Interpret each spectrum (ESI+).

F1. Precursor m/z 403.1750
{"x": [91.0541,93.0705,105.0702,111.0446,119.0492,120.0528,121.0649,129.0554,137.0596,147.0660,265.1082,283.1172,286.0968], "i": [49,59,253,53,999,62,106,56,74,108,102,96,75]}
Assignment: Likely formula C22H26O7 ([M+H]+, ion C22H27O7+). Likely class: Benzene and substituted derivatives. Estimated probability 0.96. Observed at 9.1 min.
Candidates for C22H26O7 [M+H]+, with the chance of each: Cc1ccc(C2OC3COC(c4ccc(CO)cc4)OC3C(C(O)CO)O2)cc1 (in silico): 0.06; Cc1ccc(C2OCC3OC(c4ccc(CO)cc4)OC(C(O)CO)C3O2)cc1 (in silico): 0.04; Cc1ccc(C(=O)OCC(O)C(O)C(O)C2COC(c3ccc(C)cc3)O2)cc1 (in silico): 0.04; other: 0.86

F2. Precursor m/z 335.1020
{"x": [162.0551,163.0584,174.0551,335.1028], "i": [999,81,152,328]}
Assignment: Likely formula C19H14N2O4 ([M+H]+, ion C19H15N2O4+). Estimated probability 0.98. Observed at 9.1 min.
Candidates for C19H14N2O4 [M+H]+, with the chance of each: O=c1[nH]c2ccccc2c(O)c1Cc1c(O)c2ccccc2[nH]c1=O: 0.37; other: 0.63

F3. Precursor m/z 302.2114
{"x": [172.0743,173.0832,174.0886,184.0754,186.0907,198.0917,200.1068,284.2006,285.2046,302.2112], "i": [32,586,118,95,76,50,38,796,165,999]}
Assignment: Likely formula C19H27NO2 ([M+H]+, ion C19H28NO2+). Likely class: Quinolines and derivatives. Estimated probability 1.00. Observed at 9.3 min.
Candidates for C19H27NO2 [M+H]+, with the chance of each: CCCCCCCCCc1c(C)c(O)c2ccccc2[n+]1[O-]: 0.26; Cc1c(CCCCCCCCCO)[nH]c2ccccc2c1=O (in silico): 0.04; other: 0.70

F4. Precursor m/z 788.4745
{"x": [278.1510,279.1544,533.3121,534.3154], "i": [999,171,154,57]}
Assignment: Not annotated. Observed at 9.3 min.

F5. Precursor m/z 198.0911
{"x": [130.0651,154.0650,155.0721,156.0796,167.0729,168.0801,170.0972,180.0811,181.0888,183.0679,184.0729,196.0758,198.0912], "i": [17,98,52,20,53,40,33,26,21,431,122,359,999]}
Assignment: Assigned ions: 168.0801 C12H10N+, 154.0650 C11H8N+. Ion formula C13H12NO+; adduct and structure open. Estimated probability 1.00. Observed at 9.3 min.

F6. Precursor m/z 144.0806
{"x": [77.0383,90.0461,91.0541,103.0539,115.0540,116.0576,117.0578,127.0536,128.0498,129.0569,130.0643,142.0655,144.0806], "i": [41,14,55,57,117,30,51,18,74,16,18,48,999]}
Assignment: Ion formula C10H10N+; adduct and structure open. Likely class: Indoles and derivatives. Estimated probability 1.00. Observed at 9.3 min.

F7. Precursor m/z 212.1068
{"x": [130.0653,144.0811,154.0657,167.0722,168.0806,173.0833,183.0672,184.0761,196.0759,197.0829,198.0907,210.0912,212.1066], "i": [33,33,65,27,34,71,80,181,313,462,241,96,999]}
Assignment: Peaks explained: 198.0907 C13H12NO+, 196.0759 C13H10NO+, 184.0761 C12H10NO+. Best formula C14H13NO as [M+H]+; not identified further. Observed at 9.3 min.

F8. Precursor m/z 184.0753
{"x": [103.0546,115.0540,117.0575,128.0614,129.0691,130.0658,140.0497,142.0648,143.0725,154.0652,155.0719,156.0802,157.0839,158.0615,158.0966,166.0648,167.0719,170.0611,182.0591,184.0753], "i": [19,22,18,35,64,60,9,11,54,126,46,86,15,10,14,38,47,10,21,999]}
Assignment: Ion formula C12H10NO+; adduct and structure open. Estimated probability 1.00. Possibly an in-source product of F7. Observed at 9.4 min.

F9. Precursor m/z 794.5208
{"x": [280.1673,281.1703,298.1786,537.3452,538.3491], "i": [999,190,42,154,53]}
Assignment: No annotation. Observed at 9.8 min.

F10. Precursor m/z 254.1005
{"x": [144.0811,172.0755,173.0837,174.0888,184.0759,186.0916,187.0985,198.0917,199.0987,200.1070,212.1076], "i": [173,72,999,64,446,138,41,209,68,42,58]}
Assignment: No annotation. Observed at 10.0 min.

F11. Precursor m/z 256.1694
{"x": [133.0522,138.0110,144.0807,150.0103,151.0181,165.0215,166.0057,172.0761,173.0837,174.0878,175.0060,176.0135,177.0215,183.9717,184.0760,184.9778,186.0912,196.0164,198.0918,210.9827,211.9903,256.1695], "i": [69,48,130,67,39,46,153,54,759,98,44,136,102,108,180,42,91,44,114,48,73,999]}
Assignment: Ion formula C17H22NO+; adduct and structure open. Likely class: Quinolines and derivatives. Estimated probability 1.00. Observed at 10.4 min.

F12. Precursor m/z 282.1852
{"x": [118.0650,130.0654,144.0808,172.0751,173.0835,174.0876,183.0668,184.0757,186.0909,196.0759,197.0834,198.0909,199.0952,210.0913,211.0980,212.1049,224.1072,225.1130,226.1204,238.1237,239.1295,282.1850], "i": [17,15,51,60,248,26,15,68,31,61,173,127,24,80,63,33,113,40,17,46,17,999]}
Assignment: Peaks explained: 224.1072 C15H14NO+, 210.0913 C14H12NO+, 198.0909 C13H12NO+. Likely formula C19H23NO ([M+H]+, ion C19H24NO+). Likely class: Quinolines and derivatives. Estimated probability 0.94. Observed at 10.5 min.
Candidates, with the chance of each: CCCCC=CC=CCc1[nH]c2ccccc2c(=O)c1C as [M+H]+ (in silico): 0.16; 1-hydroxy-3-methyl-2-[(E)-non-2-enyl]quinolin-4-one, CCCCCCC=CCc1c(C)c(=O)c2ccccc2n1O as [M+H-H2O]+: 0.04; other: 0.80

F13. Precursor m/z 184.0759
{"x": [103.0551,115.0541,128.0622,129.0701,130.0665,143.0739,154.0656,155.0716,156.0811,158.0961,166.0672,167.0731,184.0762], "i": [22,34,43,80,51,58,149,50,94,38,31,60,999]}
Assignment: Fragment formulas: 156.0811 C11H10N+, 154.0656 C11H8N+, 129.0701 C10H9+, 115.0541 C9H7+. Ion formula C12H10NO+; adduct and structure open. Estimated probability 1.00. Observed at 11.0 min.

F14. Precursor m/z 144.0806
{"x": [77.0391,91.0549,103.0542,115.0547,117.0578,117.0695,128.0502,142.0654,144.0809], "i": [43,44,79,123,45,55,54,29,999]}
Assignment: Fragment formulas: 115.0547 C9H7+, 103.0542 C8H7+. Ion formula C10H10N+; adduct and structure open. Likely class: Indoles and derivatives. Estimated probability 0.98. Observed at 11.1 min.

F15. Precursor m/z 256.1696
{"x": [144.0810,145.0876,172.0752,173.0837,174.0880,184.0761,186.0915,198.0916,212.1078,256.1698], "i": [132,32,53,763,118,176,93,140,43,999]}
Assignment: Ion formula C17H22NO+; adduct and structure open. Likely class: Quinolines and derivatives. Estimated probability 1.00. Observed at 11.4 min.

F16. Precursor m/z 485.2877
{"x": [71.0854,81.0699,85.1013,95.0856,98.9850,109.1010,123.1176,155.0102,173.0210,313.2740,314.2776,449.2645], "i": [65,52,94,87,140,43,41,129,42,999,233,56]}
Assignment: Losses: H4O2 (two waters) to 449.2645. Tentative: LPG 16:0 (C22H45O9P, [M+H]+). Branching and the place of the chain on the backbone are not determined. Class: lysophosphatidylglycerol. Observed at 11.6 min.

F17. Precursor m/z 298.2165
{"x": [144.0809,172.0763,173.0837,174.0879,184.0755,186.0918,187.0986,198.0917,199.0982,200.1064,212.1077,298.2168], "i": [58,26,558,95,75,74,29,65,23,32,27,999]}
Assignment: Fragments: 198.0917 C13H12NO+, 186.0918 C12H12NO+, 184.0755 C12H10NO+, 144.0809 C10H10N+. Likely formula C20H27NO ([M+H]+, ion C20H28NO+). Likely class: Quinolines and derivatives. Estimated probability 0.97. Observed at 11.8 min.
Candidates for C20H27NO [M+H]+, with the chance of each: 2-dec-2-enyl-3-methyl-1H-quinolin-4-one, CCCCCCCC=CCc1[nH]c2ccccc2c(=O)c1C (in silico): 0.08; 3-ethyl-2-non-2-enyl-1H-quinolin-4-one, CCCCCCC=CCc1[nH]c2ccccc2c(=O)c1CC: 0.07; 1,3-dimethyl-2-[(E)-non-2-enyl]quinolin-4-one, CCCCCCC=CCc1c(C)c(=O)c2ccccc2n1C: 0.04; other: 0.81

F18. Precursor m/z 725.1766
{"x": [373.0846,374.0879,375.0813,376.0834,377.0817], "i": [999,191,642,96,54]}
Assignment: No annotation. Observed at 12.1 min.

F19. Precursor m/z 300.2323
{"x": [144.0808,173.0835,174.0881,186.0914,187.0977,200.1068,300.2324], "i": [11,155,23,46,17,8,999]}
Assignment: Fragment formulas: 186.0914 C12H12NO+, 144.0808 C10H10N+. Likely formula C20H29NO ([M+H]+, ion C20H30NO+). Likely class: Quinolines and derivatives. Estimated probability 0.95. Observed at 12.4 min.
Candidates for C20H29NO [M+H]+, with the chance of each: 2-decyl-3-methyl-1H-quinolin-4-one, CCCCCCCCCCc1[nH]c2ccccc2c(=O)c1C (in silico): 0.19; 2-Undecyl-4(1H)-quinolinone, CCCCCCCCCCCc1cc(=O)c2ccccc2[nH]1: 0.04; CCCCCCCCCCc1cc(OC)c2ccccc2n1: 0.04; 2-(6,7-dimethyloctyl)-3-methyl-1H-quinolin-4-one, Cc1c(CCCCCC(C)C(C)C)[nH]c2ccccc2c1=O: 0.04; 1-methyl-2-n-decylquinolin-4(1h)-one, CCCCCCCCCCc1cc(=O)c2ccccc2n1C: 0.03; other: 0.66

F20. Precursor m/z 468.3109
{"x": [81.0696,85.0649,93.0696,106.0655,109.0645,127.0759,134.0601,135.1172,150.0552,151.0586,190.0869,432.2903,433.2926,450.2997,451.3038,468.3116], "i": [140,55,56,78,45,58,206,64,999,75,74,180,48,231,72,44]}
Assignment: Fragment formulas: 450.2997 C29H40NO3+, 150.0552 C8H8NO2+, 134.0601 C8H8NO+. Ion formula C29H42NO4+; adduct and structure open. Likely class: Prenol lipids. Estimated probability 0.99. Observed at 13.1 min.

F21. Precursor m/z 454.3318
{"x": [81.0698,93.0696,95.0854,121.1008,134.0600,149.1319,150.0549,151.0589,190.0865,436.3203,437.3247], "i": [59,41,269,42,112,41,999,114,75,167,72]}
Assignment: Main product ions: 436.3203 C29H42NO2+, 190.0865 C11H12NO2+, 150.0549 C8H8NO2+, 134.0600 C8H8NO+, 95.0854 C7H11+, 81.0698 C6H9+. Ion formula C29H44NO3+; adduct and structure open. Likely class: Prenol lipids. Estimated probability 1.00. Observed at 13.4 min.

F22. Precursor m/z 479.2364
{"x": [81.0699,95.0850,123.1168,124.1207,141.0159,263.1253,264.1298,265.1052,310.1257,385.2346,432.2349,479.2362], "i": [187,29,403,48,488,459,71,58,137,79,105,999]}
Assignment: Main product ions: 385.2346 C19H33N2O6+, 310.1257 C13H21NNaO6+, 265.1052 C12H18NaO5+, 141.0159 C4H6NaO4+, 123.1168 C9H15+, 81.0699 C6H9+. Likely formula C22H36N2O8 ([M+Na]+, ion C22H36N2NaO8+). Likely class: Prenol lipids. Estimated probability 0.93. Observed at 13.5 min.

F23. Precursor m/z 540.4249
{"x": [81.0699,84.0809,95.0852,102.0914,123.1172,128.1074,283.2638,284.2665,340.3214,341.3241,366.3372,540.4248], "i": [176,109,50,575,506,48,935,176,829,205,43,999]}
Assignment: Likely formula C31H57NO6 ([M+H]+, ion C31H58NO6+). Likely class: Fatty Acyls. Estimated probability 0.95. Observed at 13.9 min.
Candidates for C31H57NO6 [M+H]+, with the chance of each: CCCCCCCCCCCCCCCC(=O)OCCN1C(C)(C)CC(OC(=O)CCC(=O)O)CC1(C)C (in silico): 0.23; other: 0.77

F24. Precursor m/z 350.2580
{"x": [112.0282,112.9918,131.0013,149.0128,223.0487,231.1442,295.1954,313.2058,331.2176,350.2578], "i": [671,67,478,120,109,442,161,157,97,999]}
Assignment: No annotation. Observed at 14.4 min.

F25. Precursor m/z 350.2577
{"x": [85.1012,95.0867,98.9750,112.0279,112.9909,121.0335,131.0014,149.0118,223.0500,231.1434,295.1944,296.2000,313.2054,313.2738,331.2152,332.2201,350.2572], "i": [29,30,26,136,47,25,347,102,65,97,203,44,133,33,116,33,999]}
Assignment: Unassigned. Observed at 14.6 min.

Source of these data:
Sample origin: Burkholderia
Acquired on: impact
Strain: Burkholderia ambifaria H14274
Extract: ethyl acetate
Treatment: untreated control
Time: 24 h
Medium: LB
Project: Burkholderia trimethoprim LB
